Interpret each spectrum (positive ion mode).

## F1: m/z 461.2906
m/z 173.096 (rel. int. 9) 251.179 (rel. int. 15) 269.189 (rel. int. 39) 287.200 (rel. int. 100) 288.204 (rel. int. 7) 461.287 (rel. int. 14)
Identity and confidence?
Ion formula C27H41O6+; adduct and structure open. Likely class: Steroids and steroid derivatives. Confidence 1.00.
Peak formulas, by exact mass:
- 173.096: C12H13O+
- 251.179: C19H23+
- 269.189: C19H25O+
- 287.200: C19H27O2+
- 461.287: C27H41O6+ precursor

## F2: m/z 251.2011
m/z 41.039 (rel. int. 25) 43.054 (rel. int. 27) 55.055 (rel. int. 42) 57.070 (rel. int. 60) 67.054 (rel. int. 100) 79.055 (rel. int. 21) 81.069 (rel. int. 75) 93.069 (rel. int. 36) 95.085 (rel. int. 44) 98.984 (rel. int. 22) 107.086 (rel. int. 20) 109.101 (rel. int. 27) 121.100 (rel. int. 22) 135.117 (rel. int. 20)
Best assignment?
Ion formula C16H27O2+; adduct and structure open. Likely class: Fatty Acyls. Confidence 1.00.
Peak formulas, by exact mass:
- 41.039: C3H5+
- 43.054: C3H7+
- 55.055: C4H7+
- 57.070: C4H9+
- 67.054: C5H7+
- 79.055: C6H7+
- 81.069: C6H9+
- 93.069: C7H9+
- 95.085: C7H11+
- 107.086: C8H11+
- 109.101: C8H13+
- 121.100: C9H13+
- 135.117: C10H15+

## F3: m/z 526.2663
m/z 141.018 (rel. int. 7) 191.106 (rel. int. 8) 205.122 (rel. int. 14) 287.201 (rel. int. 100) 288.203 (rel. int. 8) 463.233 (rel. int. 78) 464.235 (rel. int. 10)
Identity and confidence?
Likely formula C26H36O10 ([M+NH4]+, ion C26H40NO10+). Likely class: Prenol lipids. Confidence 0.92.
Peak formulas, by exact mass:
- 141.018: C6H5O4+
- 191.106: C12H15O2+
- 205.122: C13H17O2+
- 287.201: C19H27O2+
- 463.233: C25H35O8+ (CH5NO2 lost)

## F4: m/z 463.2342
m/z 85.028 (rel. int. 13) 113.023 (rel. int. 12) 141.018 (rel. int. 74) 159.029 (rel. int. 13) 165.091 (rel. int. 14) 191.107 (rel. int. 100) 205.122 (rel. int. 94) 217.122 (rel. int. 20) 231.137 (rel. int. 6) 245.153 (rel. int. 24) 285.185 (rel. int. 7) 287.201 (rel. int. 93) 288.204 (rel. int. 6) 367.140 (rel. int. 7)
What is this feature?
Ion formula C25H35O8+; adduct and structure open. Confidence 0.98.
Peak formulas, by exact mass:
- 85.028: C4H5O2+
- 113.023: C5H5O3+
- 141.018: C6H5O4+
- 159.029: C6H7O5+
- 165.091: C10H13O2+
- 191.107: C12H15O2+
- 205.122: C13H17O2+
- 217.122: C14H17O2+
- 231.137: C15H19O2+
- 245.153: C16H21O2+
- 285.185: C19H25O2+
- 287.201: C19H27O2+
- 367.140: C18H23O8+ (C7H12 lost)

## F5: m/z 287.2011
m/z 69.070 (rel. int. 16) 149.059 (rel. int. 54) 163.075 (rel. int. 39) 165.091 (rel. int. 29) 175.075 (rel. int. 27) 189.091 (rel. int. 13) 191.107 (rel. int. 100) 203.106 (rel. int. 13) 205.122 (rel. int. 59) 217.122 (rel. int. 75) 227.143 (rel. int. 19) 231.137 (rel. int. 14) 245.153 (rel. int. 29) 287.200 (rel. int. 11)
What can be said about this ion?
Ion formula C19H27O2+; adduct and structure open. Likely class: Prenol lipids. Confidence 0.99.
Peak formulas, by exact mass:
- 69.070: C5H9+
- 149.059: C9H9O2+
- 163.075: C10H11O2+
- 165.091: C10H13O2+
- 175.075: C11H11O2+
- 189.091: C12H13O2+ (C7H14 lost)
- 191.107: C12H15O2+ (C7H12 lost)
- 203.106: C13H15O2+ (C6H12 lost)
- 205.122: C13H17O2+ (C6H10 lost)
- 217.122: C14H17O2+ (C5H10 lost)
- 227.143: C16H19O+ (C3H8O lost)
- 231.137: C15H19O2+ (C4H8 lost)
- 245.153: C16H21O2+ (C3H6 lost)
- 287.200: C19H27O2+ precursor

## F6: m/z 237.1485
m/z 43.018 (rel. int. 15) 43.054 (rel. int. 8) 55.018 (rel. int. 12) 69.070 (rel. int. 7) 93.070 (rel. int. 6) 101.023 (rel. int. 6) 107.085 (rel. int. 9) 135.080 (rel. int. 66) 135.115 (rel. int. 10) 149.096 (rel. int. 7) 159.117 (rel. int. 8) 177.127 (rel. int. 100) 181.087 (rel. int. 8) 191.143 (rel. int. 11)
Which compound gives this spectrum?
Ion formula C14H21O3+; adduct and structure open. Confidence 0.95.
Peak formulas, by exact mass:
- 43.018: C2H3O+
- 43.054: C3H7+
- 55.018: C3H3O+
- 69.070: C5H9+
- 93.070: C7H9+
- 101.023: C4H5O3+
- 107.085: C8H11+
- 135.080: C9H11O+
- 149.096: C10H13O+ (C4H8O2 lost)
- 159.117: C12H15+ (C2H6O3 lost)
- 177.127: C12H17O+ (C2H4O2 lost)
- 181.087: C10H13O3+ (C4H8 lost)
- 191.143: C13H19O+ (CH2O2 lost)

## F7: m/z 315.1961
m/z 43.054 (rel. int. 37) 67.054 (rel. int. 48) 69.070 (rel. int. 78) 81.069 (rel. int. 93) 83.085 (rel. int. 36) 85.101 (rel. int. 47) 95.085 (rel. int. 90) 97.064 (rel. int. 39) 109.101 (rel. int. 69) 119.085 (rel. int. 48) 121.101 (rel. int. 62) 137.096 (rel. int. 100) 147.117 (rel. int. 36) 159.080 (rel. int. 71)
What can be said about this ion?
Ion formula C20H27O3+; adduct and structure open. Likely class: Prenol lipids. Confidence 1.00.
Peak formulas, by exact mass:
- 43.054: C3H7+
- 67.054: C5H7+
- 69.070: C5H9+
- 81.069: C6H9+
- 83.085: C6H11+
- 85.101: C6H13+
- 95.085: C7H11+
- 97.064: C6H9O+
- 109.101: C8H13+
- 119.085: C9H11+
- 121.101: C9H13+
- 137.096: C9H13O+
- 147.117: C11H15+
- 159.080: C11H11O+

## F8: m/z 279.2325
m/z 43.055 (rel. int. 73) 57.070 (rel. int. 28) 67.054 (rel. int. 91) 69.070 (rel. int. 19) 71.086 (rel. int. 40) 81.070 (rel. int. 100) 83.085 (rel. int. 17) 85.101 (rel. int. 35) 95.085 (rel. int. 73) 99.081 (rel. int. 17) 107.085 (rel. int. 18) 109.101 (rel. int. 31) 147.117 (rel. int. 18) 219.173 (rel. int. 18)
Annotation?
Ion formula C18H31O2+; adduct and structure open. Confidence 1.00.
Peak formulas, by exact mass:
- 43.055: C3H7+
- 57.070: C4H9+
- 67.054: C5H7+
- 69.070: C5H9+
- 71.086: C5H11+
- 81.070: C6H9+
- 83.085: C6H11+
- 85.101: C6H13+
- 95.085: C7H11+
- 99.081: C6H11O+
- 107.085: C8H11+
- 109.101: C8H13+
- 147.117: C11H15+
- 219.173: C15H23O+ (C3H8O lost)

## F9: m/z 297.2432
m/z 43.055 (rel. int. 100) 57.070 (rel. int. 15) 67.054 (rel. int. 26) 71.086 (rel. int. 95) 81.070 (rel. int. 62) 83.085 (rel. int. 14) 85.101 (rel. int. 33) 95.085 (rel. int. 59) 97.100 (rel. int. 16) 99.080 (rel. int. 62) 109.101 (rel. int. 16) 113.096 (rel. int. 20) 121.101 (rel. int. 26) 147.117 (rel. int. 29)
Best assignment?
Ion formula C18H33O3+; adduct and structure open. Likely class: Fatty Acyls. Confidence 1.00.
Peak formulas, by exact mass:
- 43.055: C3H7+
- 57.070: C4H9+
- 67.054: C5H7+
- 71.086: C5H11+
- 81.070: C6H9+
- 83.085: C6H11+
- 85.101: C6H13+
- 95.085: C7H11+
- 97.100: C7H13+
- 99.080: C6H11O+
- 109.101: C8H13+
- 113.096: C7H13O+
- 121.101: C9H13+
- 147.117: C11H15+

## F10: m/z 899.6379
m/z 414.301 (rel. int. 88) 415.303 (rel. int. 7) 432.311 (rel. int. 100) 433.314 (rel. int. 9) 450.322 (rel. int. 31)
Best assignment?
Ion formula C52H87N2O10+; adduct and structure open. Likely class: Steroids and steroid derivatives. Confidence 1.00.
Peak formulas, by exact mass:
- 414.301: C26H40NO3+
- 432.311: C26H42NO4+
- 450.322: C26H44NO5+

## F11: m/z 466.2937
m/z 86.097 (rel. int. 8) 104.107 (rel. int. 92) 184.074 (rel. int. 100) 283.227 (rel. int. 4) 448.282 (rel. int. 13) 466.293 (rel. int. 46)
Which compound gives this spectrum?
Fragments are those of a lysophosphatidylcholine. Mass fits LPC 14:1, C22H44NO7P, as [M+H]+.
Peak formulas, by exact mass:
- 86.097: C5H12N+
- 104.107: C5H14NO+
- 184.074: C5H15NO4P+
- 283.227: C17H31O3+
- 448.282: C22H43NO6P+ (H2O lost)
- 466.293: C22H45NO7P+ precursor

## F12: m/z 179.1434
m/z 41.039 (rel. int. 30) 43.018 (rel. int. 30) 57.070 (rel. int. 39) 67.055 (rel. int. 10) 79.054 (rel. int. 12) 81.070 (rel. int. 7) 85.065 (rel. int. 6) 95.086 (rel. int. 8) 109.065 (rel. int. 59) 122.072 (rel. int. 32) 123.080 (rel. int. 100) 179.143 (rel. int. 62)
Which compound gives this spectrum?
Ion formula C12H19O+; adduct and structure open. Confidence 1.00.
Peak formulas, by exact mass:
- 41.039: C3H5+
- 43.018: C2H3O+
- 57.070: C4H9+
- 67.055: C5H7+
- 79.054: C6H7+
- 81.070: C6H9+ (C6H10O lost)
- 85.065: C5H9O+ (C7H10 lost)
- 95.086: C7H11+ (C5H8O lost)
- 109.065: C7H9O+ (C5H10 lost)
- 122.072: C8H10O+•
- 123.080: C8H11O+ (C4H8 lost)
- 179.143: C12H19O+ precursor

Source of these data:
Species: Homo sapiens
Instrument: 6545 Q-TOF LC/MS
Dose: 40 uL injection
Dataset: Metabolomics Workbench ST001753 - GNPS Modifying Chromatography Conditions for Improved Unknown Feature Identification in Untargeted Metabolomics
